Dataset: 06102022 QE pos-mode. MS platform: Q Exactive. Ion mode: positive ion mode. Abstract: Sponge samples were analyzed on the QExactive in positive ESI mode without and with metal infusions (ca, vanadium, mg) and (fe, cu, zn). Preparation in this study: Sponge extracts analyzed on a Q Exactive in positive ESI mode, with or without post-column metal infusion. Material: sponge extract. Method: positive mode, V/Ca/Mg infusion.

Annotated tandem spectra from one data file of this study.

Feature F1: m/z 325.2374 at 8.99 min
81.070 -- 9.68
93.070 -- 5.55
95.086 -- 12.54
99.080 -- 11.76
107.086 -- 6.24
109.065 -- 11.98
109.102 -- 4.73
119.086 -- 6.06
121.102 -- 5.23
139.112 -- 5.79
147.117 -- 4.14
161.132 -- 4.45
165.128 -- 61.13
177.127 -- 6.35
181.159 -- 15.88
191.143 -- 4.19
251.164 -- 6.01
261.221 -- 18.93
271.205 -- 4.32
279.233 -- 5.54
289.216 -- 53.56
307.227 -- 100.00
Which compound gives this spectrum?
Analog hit: FA 18:2;O | [M+H]+ | delta +27.9949 | +CO. 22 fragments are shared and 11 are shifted. That gives C19H32O4 ([M+H]+). The formula is firmer than the structure.
Annotated peaks: 81.070: C6H9+; 93.070: C7H9+; 95.086: C7H11+; 99.080: C6H11O+; 107.086: C8H11+; 109.065: C7H9O+; 109.102: C8H13+; 119.086: C9H11+; 121.102: C9H13+; 139.112: C9H15O+; 147.117: C11H15+; 161.132: C12H17+; 165.128: C11H17O+; 177.127: C12H17O+; 181.159: C12H21O+; 191.143: C13H19O+; 251.164: C15H23O3+ loss of C4H10O; 261.221: C18H29O+ loss of CH2O2 + H2O; 279.233: C18H31O2+ loss of CH2O2; 289.216: C19H29O2+ loss of 2 H2O; 307.227: C19H31O3+ loss of H2O

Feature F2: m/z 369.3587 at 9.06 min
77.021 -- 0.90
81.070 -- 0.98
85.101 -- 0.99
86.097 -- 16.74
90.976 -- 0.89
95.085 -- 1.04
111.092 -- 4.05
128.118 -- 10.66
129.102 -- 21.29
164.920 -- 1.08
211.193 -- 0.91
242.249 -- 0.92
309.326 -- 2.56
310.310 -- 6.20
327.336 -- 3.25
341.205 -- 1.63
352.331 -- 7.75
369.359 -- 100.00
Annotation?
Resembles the [M+H]+ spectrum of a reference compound (CCCCCCCCCCCCCCC(=O)NCCCCN=C(N)N, m/z 355.3431); the precursor differs by +CH2. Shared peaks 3, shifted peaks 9. So [M+H]+ of C21H44N4O. The scaffold is a hypothesis.
Annotated peaks: 81.070: C6H9+; 85.101: C6H13+; 86.097: C5H12N+; 95.085: C7H11+; 111.092: C6H11N2+; 128.118: C6H14N3+; 129.102: C6H13N2O+; 242.249: C15H32NO+; 309.326: C20H41N2+ loss of CH4N2O; 310.310: C20H40NO+ loss of CH5N3; 369.359: precursor

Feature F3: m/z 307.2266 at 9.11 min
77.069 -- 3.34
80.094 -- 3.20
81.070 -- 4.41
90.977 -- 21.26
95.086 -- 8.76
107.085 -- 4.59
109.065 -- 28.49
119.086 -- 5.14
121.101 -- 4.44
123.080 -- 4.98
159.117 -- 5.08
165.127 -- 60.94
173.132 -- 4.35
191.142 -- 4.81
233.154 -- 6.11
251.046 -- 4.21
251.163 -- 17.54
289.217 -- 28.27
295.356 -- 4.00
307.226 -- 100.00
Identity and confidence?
Ion formula C19H31O3+; adduct and structure open.
Annotated peaks: 81.070: C6H9+; 95.086: C7H11+; 107.085: C8H11+; 109.065: C7H9O+; 119.086: C9H11+; 121.101: C9H13+; 123.080: C8H11O+; 159.117: C12H15+; 165.127: C11H17O+; 191.142: C13H19O+; 233.154: C15H21O2+ loss of C4H10O; 289.217: C19H29O2+ loss of H2O; 307.226: precursor
